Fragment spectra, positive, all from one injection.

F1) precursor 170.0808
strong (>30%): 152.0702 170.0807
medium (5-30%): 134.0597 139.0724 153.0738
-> Likely formula C8H11NO3 ([M+H]+, ion C8H12NO3+). Confidence 0.99. Observed at 16 s.
Possible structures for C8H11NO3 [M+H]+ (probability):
- 0.18 Norepinephrine, NCC(O)c1ccc(O)c(O)c1
- 0.09 pyridoxine, Cc1ncc(CO)c(CO)c1O
- 0.73 none of these
Peak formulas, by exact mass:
- 170.0807 C8H12NO3+ (precursor)
- 152.0702 C8H10NO2+
- 134.0597 C8H8NO+

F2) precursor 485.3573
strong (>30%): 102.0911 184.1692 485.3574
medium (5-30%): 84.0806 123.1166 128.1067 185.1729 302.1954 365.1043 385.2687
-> Likely formula C26H48N2O6 ([M+H]+, ion C26H49N2O6+). Class: Piperidines. Confidence 0.97. Observed at 17 s.
Possible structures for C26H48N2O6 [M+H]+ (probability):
- 0.49 CC1(C)CC(OC(=O)CCC(=O)OC2CC(C)(C)N(CCO)C(C)(C)C2)CC(C)(C)N1CCO
- 0.05 CCON1C(C)(C)CC(OC(=O)CCC(=O)OC2CC(C)(C)N(OCC)C(C)(C)C2)CC1(C)C
- 0.46 none of these
Peak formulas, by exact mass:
- 485.3574 C26H49N2O6+ (precursor)
- 385.2687 C20H37N2O5+
- 302.1954 C15H28NO5+
- 184.1692 C11H22NO+
- 128.1067 C7H14NO+
- 123.1166 C9H15+
- 102.0911 C5H12NO+
- 84.0806 C5H10N+

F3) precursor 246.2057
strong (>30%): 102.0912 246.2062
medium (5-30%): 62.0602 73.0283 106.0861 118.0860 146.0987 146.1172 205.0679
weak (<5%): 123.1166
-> Ion formula C13H28NO3+; adduct and structure open. Confidence 0.94. Observed at 18 s.
Peak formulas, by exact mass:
- 246.2062 C13H28NO3+ (precursor)
- 146.1172 C7H16NO2+
- 123.1166 C9H15+
- 118.0860 C5H12NO2+
- 106.0861 C4H12NO2+
- 102.0912 C5H12NO+
- 73.0283 C3H5O2+
- 62.0602 C2H8NO+

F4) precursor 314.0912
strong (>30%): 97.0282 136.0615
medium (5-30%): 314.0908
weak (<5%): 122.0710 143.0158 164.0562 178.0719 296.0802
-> C11H15N5O4S, seen as [M+H]+. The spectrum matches 5'-Deoxy-5'-(methylsulfinyl)adenosine, CS(=O)CC1OC(n2cnc3c(N)ncnc32)C(O)C1O (MSI level 2). Regioisomers cannot be ruled out by MS2. Compound class: 5'-deoxyribonucleosides. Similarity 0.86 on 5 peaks. Observed at 18 s.
Peak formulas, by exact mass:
- 314.0908 C11H16N5O4S+ (precursor)
- 178.0719 C7H8N5O+
- 164.0562 C6H6N5O+
- 143.0158 C6H7O2S+
- 136.0615 C5H6N5+ protonated adenine
- 97.0282 C5H5O2+

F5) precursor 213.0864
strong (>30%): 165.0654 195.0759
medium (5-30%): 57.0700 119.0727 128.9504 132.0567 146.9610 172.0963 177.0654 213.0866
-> C9H12N2O4, [M+H]+: NC(CO)C(O)c1ccc([N+](=O)[O-])cc1 or an isomer (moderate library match). Compound class: Benzenoids > Benzene and substituted derivatives. Observed at 22 s.
Peak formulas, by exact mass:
- 213.0866 C9H13N2O4+ (precursor)
- 195.0759 C9H11N2O3+
- 177.0654 C9H9N2O2+
- 165.0654 C8H9N2O2+
- 119.0727 C8H9N+•

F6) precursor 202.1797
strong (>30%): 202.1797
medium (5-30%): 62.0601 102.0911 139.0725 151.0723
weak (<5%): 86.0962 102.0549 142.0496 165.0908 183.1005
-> Ion formula C11H24NO2+; adduct and structure open. Confidence 0.98. Observed at 27 s.
Possible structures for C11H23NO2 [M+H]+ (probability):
- 0.19 4-Hydroxy-1-(2-hydroxyethyl)-2,2,6,6-tetramethylpiperidine, CC1(C)CC(O)CC(C)(C)N1CCO
- 0.81 none of these
Peak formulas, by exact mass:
- 202.1797 C11H24NO2+ (precursor)
- 102.0911 C5H12NO+
- 102.0549 C4H8NO2+
- 86.0962 C5H12N+
- 62.0601 C2H8NO+

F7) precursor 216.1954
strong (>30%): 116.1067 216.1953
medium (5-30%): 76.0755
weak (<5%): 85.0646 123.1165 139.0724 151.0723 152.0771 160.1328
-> Likely formula C12H25NO2 ([M+H]+, ion C12H26NO2+). Confidence 0.99. Observed at 28 s.
Possible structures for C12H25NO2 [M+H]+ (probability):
- 0.30 1-(2-hydroxypropyl)-2,2,6,6-tetramethylpiperidin-4-ol, CC(O)CN1C(C)(C)CC(O)CC1(C)C
- 0.08 1-(3-hydroxypropyl)-2,2,6,6-tetramethylpiperidin-4-ol, CC1(C)CC(O)CC(C)(C)N1CCCO (in silico)
- 0.04 1-(2-methoxyethyl)-2,2,6,6-tetramethylpiperidin-4-ol, COCCN1C(C)(C)CC(O)CC1(C)C
- 0.58 none of these
Peak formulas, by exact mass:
- 216.1953 C12H26NO2+ (precursor)
- 123.1165 C9H15+
- 116.1067 C6H14NO+
- 85.0646 C5H9O+
- 76.0755 C3H10NO+

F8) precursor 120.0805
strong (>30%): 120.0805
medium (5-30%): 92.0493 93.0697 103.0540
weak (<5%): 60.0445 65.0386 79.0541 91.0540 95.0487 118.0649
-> Ion formula C8H10N+; adduct and structure open. Confidence 1.00. Observed at 28 s.
Peak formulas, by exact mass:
- 120.0805 C8H10N+ (precursor)
- 103.0540 C8H7+
- 93.0697 C7H9+
- 92.0493 C6H6N+
- 91.0540 C7H7+
- 79.0541 C6H7+
- 65.0386 C5H5+

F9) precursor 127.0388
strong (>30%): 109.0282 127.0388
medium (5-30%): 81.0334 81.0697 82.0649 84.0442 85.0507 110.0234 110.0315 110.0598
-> Ion formula C6H7O3+; adduct and structure open. Class: Phenols. Confidence 1.00. Observed at 29 s.
Peak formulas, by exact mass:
- 127.0388 C6H7O3+ (precursor)
- 109.0282 C6H5O2+
- 81.0334 C5H5O+

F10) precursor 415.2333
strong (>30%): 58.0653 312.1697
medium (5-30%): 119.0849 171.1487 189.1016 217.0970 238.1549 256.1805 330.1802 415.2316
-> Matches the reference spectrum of Tentoxin. Formula C22H30N4O4, ion [M+H]+, structure CC(C)CC1NC(=O)C(C)N(C)C(=O)CNC(=O)C(=Cc2ccccc2)N(C)C1=O. Regioisomers cannot be ruled out by MS2. Class: Carboxylic acids and derivatives. Observed at 30 s.
Peak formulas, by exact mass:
- 415.2316 C22H31N4O4+ (precursor)
- 330.1802 C18H24N3O3+
- 312.1697 C18H22N3O2+
- 256.1805 C16H22N3+
- 238.1549 C12H20N3O2+
- 217.0970 C12H13N2O2+
- 189.1016 C11H13N2O+
- 171.1487 C9H19N2O+
- 58.0653 C3H8N+

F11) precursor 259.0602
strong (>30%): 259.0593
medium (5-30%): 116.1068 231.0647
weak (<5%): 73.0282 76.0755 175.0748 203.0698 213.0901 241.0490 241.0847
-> Ion formula C14H11O5+; adduct and structure open. Confidence 0.93. Observed at 31 s.
Peak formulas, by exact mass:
- 259.0593 C14H11O5+ (precursor)
- 241.0490 C14H9O4+
- 231.0647 C13H11O4+
- 203.0698 C12H11O3+
- 175.0748 C11H11O2+
- 73.0282 C3H5O2+

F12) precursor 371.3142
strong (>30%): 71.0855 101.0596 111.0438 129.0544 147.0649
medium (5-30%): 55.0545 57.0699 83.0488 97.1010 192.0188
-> Formula C22H42O4, ion [M+H]+. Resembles Di(2-ethylhexyl) adipate (O=C(CCCCC(=O)OCC(CC)CCCC)OCC(CC)CCCC) but not peak for peak; possibly an isomer. Class: Lipids and lipid-like molecules / Fatty Acyls. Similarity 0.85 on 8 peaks. Observed at 31 s.
Peak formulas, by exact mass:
- 147.0649 C6H11O4+
- 129.0544 C6H9O3+
- 111.0438 C6H7O2+
- 101.0596 C5H9O2+
- 83.0488 C5H7O+
- 71.0855 C5H11+
- 57.0699 C4H9+
- 55.0545 C4H7+

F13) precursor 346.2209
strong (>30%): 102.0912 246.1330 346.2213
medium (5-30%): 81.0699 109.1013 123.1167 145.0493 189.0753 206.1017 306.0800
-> Likely formula C17H31NO6 ([M+H]+, ion C17H32NO6+). Confidence 0.98. Observed at 32 s.
Possible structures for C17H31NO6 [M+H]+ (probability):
- 0.16 CC1(C)CC(O)CC(C)(C)N1CCOC(=O)CCC(=O)OCCO (in silico)
- 0.03 COC(=O)CC(OCCN1C(C)(C)CC(O)CC1(C)C)C(=O)OC
- 0.81 none of these
Peak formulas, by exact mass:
- 346.2213 C17H32NO6+ (precursor)
- 246.1330 C11H20NO5+
- 206.1017 C8H16NO5+
- 189.0753 C8H13O5+
- 145.0493 C6H9O4+
- 123.1167 C9H15+
- 109.1013 C8H13+
- 102.0912 C5H12NO+
- 81.0699 C6H9+

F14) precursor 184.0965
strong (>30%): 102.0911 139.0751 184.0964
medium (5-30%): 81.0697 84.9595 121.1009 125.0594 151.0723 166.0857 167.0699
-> Ion formula C9H14NO3+; adduct and structure open. Confidence 0.99. Observed at 35 s.
Peak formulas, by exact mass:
- 184.0964 C9H14NO3+ (precursor)
- 167.0699 C9H11O3+
- 166.0857 C9H12NO2+
- 139.0751 C8H11O2+
- 125.0594 C7H9O2+
- 102.0911 C5H12NO+
- 81.0697 C6H9+

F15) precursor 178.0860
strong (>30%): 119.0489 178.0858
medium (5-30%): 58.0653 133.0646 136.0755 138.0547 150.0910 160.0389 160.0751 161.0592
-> Ion formula C10H12NO2+; adduct and structure open. Confidence 1.00. Observed at 37 s.
Peak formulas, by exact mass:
- 178.0858 C10H12NO2+ (precursor)
- 161.0592 C10H9O2+
- 160.0751 C10H10NO+
- 150.0910 C9H12NO+
- 138.0547 C7H8NO2+
- 136.0755 C8H10NO+
- 133.0646 C9H9O+
- 119.0489 C8H7O+
- 58.0653 C3H8N+

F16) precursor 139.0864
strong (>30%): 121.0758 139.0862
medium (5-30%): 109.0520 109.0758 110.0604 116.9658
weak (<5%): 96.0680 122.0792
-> Likely formula C7H10N2O ([M+H]+, ion C7H11N2O+). Confidence 0.89. Observed at 37 s.
Possible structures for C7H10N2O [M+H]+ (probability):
- 0.30 2-(3-methylpyrazin-2-yl)ethanol, Cc1nccnc1CCO
- 0.21 2-(6-methylpyrazin-2-yl)ethanol, Cc1cncc(CCO)n1
- 0.05 2-(5-methylpyrazin-2-yl)ethanol, Cc1cnc(CCO)cn1
- 0.03 3-(2-methyl-1H-imidazol-5-yl)prop-2-en-1-ol, Cc1ncc(C=CCO)[nH]1
- 0.41 none of these
Peak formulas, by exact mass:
- 139.0862 C7H11N2O+ (precursor)
- 121.0758 C7H9N2+
- 110.0604 C6H8NO+
- 109.0758 C6H9N2+

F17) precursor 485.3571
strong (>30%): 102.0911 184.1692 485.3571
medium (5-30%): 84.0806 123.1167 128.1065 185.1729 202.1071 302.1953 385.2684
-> Likely formula C26H48N2O6 ([M+H]+, ion C26H49N2O6+). Class: Piperidines. Confidence 0.98. Observed at 40 s.
Possible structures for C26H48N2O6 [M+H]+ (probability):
- 0.49 CC1(C)CC(OC(=O)CCC(=O)OC2CC(C)(C)N(CCO)C(C)(C)C2)CC(C)(C)N1CCO
- 0.05 CCON1C(C)(C)CC(OC(=O)CCC(=O)OC2CC(C)(C)N(OCC)C(C)(C)C2)CC1(C)C
- 0.46 none of these
Peak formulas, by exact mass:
- 485.3571 C26H49N2O6+ (precursor)
- 385.2684 C20H37N2O5+
- 302.1953 C15H28NO5+
- 202.1071 C9H16NO4+
- 184.1692 C11H22NO+
- 128.1065 C7H14NO+
- 123.1167 C9H15+
- 102.0911 C5H12NO+
- 84.0806 C5H10N+

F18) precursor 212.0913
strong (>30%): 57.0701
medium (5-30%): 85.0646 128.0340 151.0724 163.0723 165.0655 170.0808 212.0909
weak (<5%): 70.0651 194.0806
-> Ion formula C10H14NO4+; adduct and structure open. Confidence 1.00. Observed at 41 s.
Peak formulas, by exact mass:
- 212.0909 C10H14NO4+ (precursor)
- 194.0806 C10H12NO3+
- 170.0808 C8H12NO3+
- 128.0340 C5H6NO3+
- 85.0646 C5H9O+
- 70.0651 C4H8N+
- 57.0701 C4H9+

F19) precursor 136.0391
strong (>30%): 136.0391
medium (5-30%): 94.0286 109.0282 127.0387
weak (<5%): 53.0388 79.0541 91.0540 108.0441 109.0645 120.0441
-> Ion formula C7H6NO2+; adduct and structure open. Confidence 0.98. Observed at 41 s.
Peak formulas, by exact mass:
- 136.0391 C7H6NO2+ (precursor)
- 109.0282 C6H5O2+
- 108.0441 C6H6NO+
- 94.0286 C5H4NO+
- 53.0388 C4H5+

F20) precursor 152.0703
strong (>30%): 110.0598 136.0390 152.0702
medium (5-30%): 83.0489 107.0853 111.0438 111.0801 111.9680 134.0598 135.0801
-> Ion formula C8H10NO2+; adduct and structure open. Confidence 1.00. Observed at 43 s.
Peak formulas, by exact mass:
- 152.0702 C8H10NO2+ (precursor)
- 136.0390 C7H6NO2+
- 134.0598 C8H8NO+
- 111.0438 C6H7O2+
- 110.0598 C6H8NO+
- 83.0489 C5H7O+

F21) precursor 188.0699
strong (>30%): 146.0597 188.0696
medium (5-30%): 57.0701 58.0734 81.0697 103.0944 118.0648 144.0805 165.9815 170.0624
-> Ion formula C11H10NO2+; adduct and structure open. Confidence 0.99. Observed at 44 s.
Peak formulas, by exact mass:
- 188.0696 C11H10NO2+ (precursor)
- 146.0597 C9H8NO+
- 144.0805 C10H10N+
- 118.0648 C8H8N+

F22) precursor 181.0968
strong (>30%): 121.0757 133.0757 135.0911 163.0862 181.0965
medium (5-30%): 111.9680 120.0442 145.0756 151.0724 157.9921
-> Ion formula C9H13N2O2+; adduct and structure open. Confidence 0.99. Observed at 45 s.
Peak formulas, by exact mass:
- 181.0965 C9H13N2O2+ (precursor)
- 163.0862 C9H11N2O+
- 145.0756 C9H9N2+
- 135.0911 C8H11N2+
- 133.0757 C8H9N2+
- 121.0757 C7H9N2+
- 120.0442 C7H6NO+

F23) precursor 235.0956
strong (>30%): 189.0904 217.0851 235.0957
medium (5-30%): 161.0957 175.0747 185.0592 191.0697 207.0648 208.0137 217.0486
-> Likely formula C13H14O4 ([M+H]+, ion C13H15O4+). Confidence 0.81. Observed at 48 s.
Peak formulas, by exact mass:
- 235.0957 C13H15O4+ (precursor)
- 217.0851 C13H13O3+
- 207.0648 C11H11O4+
- 191.0697 C11H11O3+
- 189.0904 C12H13O2+
- 185.0592 C12H9O2+
- 175.0747 C11H11O2+
- 161.0957 C11H13O+

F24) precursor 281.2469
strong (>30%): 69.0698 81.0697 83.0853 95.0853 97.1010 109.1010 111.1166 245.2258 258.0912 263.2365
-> Ion formula C18H33O2+; adduct and structure open. Class: Fatty Acyls. Confidence 1.00. Observed at 56 s.
Peak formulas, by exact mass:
- 263.2365 C18H31O+
- 245.2258 C18H29+
- 111.1166 C8H15+
- 109.1010 C8H13+
- 97.1010 C7H13+
- 95.0853 C7H11+
- 83.0853 C6H11+
- 81.0697 C6H9+
- 69.0698 C5H9+

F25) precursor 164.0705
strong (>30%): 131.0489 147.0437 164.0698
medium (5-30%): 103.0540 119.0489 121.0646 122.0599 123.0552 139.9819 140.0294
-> Ion formula C9H10NO2+; adduct and structure open. Confidence 0.99. Observed at 57 s.
Peak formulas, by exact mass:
- 164.0698 C9H10NO2+ (precursor)
- 147.0437 C9H7O2+
- 122.0599 C7H8NO+
- 121.0646 C8H9O+
- 119.0489 C8H7O+
- 103.0540 C8H7+

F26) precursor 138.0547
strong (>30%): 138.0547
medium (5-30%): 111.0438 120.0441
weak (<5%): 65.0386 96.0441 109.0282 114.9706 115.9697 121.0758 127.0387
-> Ion formula C7H8NO2+; adduct and structure open. Confidence 1.00. Observed at 60 s.
Peak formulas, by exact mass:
- 138.0547 C7H8NO2+ (precursor)
- 120.0441 C7H6NO+
- 111.0438 C6H7O2+
- 109.0282 C6H5O2+
- 96.0441 C5H6NO+
- 65.0386 C5H5+

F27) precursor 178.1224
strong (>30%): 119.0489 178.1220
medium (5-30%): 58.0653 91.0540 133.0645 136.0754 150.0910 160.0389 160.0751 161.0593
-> Ion formula C11H16NO+; adduct and structure open. Confidence 0.96. Observed at 62 s.
Possible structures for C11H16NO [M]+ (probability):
- 0.25 (2-formylphenyl)methyl-trimethylazanium, C[N+](C)(C)Cc1ccccc1C=O
- 0.04 trimethyl(phenacyl)azanium, C[N+](C)(C)CC(=O)c1ccccc1
- 0.03 (3-formylphenyl)methyl-trimethylazanium, C[N+](C)(C)Cc1cccc(C=O)c1
- 0.68 none of these
Peak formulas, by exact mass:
- 178.1220 C11H16NO+ (precursor)
- 150.0910 C9H12NO+
- 136.0754 C8H10NO+
- 133.0645 C9H9O+
- 119.0489 C8H7O+
- 91.0540 C7H7+
- 58.0653 C3H8N+

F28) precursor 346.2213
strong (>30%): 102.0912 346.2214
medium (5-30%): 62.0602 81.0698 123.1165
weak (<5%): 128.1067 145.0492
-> Ion formula C17H32NO6+; adduct and structure open. Confidence 0.99. Observed at 63 s.
Peak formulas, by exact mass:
- 346.2214 C17H32NO6+ (precursor)
- 145.0492 C6H9O4+
- 123.1165 C9H15+
- 102.0912 C5H12NO+
- 81.0698 C6H9+
- 62.0602 C2H8NO+

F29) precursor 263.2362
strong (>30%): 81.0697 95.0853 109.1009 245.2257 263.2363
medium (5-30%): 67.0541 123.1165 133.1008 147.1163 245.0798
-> Ion formula C18H31O+; adduct and structure open. Class: Fatty Acyls. Confidence 1.00. Observed at 64 s.
Peak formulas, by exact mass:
- 263.2363 C18H31O+ (precursor)
- 245.2257 C18H29+
- 147.1163 C11H15+
- 133.1008 C10H13+
- 123.1165 C9H15+
- 109.1009 C8H13+
- 95.0853 C7H11+
- 81.0697 C6H9+
- 67.0541 C5H7+

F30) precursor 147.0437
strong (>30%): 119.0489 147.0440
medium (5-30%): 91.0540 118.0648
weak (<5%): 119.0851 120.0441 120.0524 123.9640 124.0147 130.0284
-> Ion formula C9H7O2+; adduct and structure open. Confidence 1.00. Observed at 65 s.
Peak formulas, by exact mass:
- 147.0440 C9H7O2+ (precursor)
- 119.0489 C8H7O+
- 91.0540 C7H7+

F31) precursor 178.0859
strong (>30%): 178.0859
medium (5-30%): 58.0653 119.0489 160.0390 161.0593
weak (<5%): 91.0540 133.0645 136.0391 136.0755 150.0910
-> Ion formula C10H12NO2+; adduct and structure open. Confidence 1.00. Observed at 73 s.
Peak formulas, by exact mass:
- 178.0859 C10H12NO2+ (precursor)
- 161.0593 C10H9O2+
- 150.0910 C9H12NO+
- 136.0755 C8H10NO+
- 136.0391 C7H6NO2+
- 133.0645 C9H9O+
- 119.0489 C8H7O+
- 91.0540 C7H7+
- 58.0653 C3H8N+

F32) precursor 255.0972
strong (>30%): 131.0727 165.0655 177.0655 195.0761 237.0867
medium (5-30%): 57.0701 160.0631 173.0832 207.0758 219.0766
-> Ion formula C11H15N2O5+; adduct and structure open. Class: Benzene and substituted derivatives. Confidence 1.00. Observed at 78 s.
Peak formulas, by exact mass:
- 237.0867 C11H13N2O4+
- 219.0766 C11H11N2O3+
- 207.0758 C10H11N2O3+
- 195.0761 C9H11N2O3+
- 177.0655 C9H9N2O2+
- 165.0655 C8H9N2O2+
- 131.0727 C9H9N+•
- 57.0701 C4H9+

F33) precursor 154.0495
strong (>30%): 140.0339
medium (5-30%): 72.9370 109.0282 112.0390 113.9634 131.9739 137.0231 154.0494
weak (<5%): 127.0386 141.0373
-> Likely formula C7H7NO3 ([M+H]+, ion C7H8NO3+). Class: Pyridines and derivatives. Confidence 0.98. Observed at 86 s.
Possible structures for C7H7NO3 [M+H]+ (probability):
- 0.09 methyl 3-hydroxypyridine-2-carboxylate, COC(=O)c1ncccc1O
- 0.06 methyl 5-hydroxypyridine-2-carboxylate, COC(=O)c1ccc(O)cn1
- 0.03 methyl 4-methylidene-5-oxo-1H-pyrrole-2-carboxylate, C=C1C=C(C(=O)OC)NC1=O
- 0.82 none of these
Peak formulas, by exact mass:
- 154.0494 C7H8NO3+ (precursor)
- 140.0339 C6H6NO3+
- 137.0231 C7H5O3+
- 127.0386 C6H7O3+
- 112.0390 C5H6NO2+
- 109.0282 C6H5O2+

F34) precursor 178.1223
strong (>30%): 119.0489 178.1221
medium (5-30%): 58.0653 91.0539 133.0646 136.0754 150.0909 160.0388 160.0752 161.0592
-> Ion formula C11H16NO+; adduct and structure open. Confidence 0.96. Observed at 91 s.
Possible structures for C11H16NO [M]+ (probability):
- 0.25 (2-formylphenyl)methyl-trimethylazanium, C[N+](C)(C)Cc1ccccc1C=O
- 0.04 trimethyl(phenacyl)azanium, C[N+](C)(C)CC(=O)c1ccccc1
- 0.03 (3-formylphenyl)methyl-trimethylazanium, C[N+](C)(C)Cc1cccc(C=O)c1
- 0.68 none of these
Peak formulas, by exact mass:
- 178.1221 C11H16NO+ (precursor)
- 150.0909 C9H12NO+
- 136.0754 C8H10NO+
- 133.0646 C9H9O+
- 119.0489 C8H7O+
- 91.0539 C7H7+
- 58.0653 C3H8N+

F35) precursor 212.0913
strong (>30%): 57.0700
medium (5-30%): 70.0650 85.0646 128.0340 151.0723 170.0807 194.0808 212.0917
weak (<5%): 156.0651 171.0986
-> Ion formula C10H14NO4+; adduct and structure open. Confidence 1.00. Observed at 92 s.
Peak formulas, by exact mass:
- 212.0917 C10H14NO4+ (precursor)
- 194.0808 C10H12NO3+
- 170.0807 C8H12NO3+
- 156.0651 C7H10NO3+
- 128.0340 C5H6NO3+
- 85.0646 C5H9O+
- 70.0650 C4H8N+
- 57.0700 C4H9+

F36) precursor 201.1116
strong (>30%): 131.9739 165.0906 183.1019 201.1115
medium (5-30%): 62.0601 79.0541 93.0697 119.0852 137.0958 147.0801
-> Likely formula C10H16O4 ([M+H]+, ion C10H17O4+). Confidence 0.90. Observed at 94 s.
Peak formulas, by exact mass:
- 201.1115 C10H17O4+ (precursor)
- 183.1019 C10H15O3+
- 165.0906 C10H13O2+
- 147.0801 C10H11O+
- 137.0958 C9H13O+
- 119.0852 C9H11+
- 93.0697 C7H9+
- 79.0541 C6H7+

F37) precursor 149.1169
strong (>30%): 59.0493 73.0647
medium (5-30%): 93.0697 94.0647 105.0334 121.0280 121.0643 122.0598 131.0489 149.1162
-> Likely formula C7H16O3 ([M+H]+, ion C7H17O3+). Class: Organooxygen compounds. Confidence 0.92. Observed at 95 s.
Peak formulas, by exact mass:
- 149.1162 C7H17O3+ (precursor)
- 73.0647 C4H9O+
- 59.0493 C3H7O+

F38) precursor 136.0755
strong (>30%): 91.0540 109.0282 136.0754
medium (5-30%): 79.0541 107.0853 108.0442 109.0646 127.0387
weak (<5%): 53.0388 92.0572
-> Ion formula C8H10NO+; adduct and structure open. Confidence 1.00. Observed at 97 s.
Peak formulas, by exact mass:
- 136.0754 C8H10NO+ (precursor)
- 109.0646 C7H9O+
- 108.0442 C6H6NO+
- 91.0540 C7H7+
- 79.0541 C6H7+
- 53.0388 C4H5+

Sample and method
MS platform: Q Exactive
Method: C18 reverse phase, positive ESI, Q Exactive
Extract: ethyl acetate
Material: fungal culture extract
Time: 3 weeks
Run type: medium control
Title: Chemical and Genetic Fungal Diversity
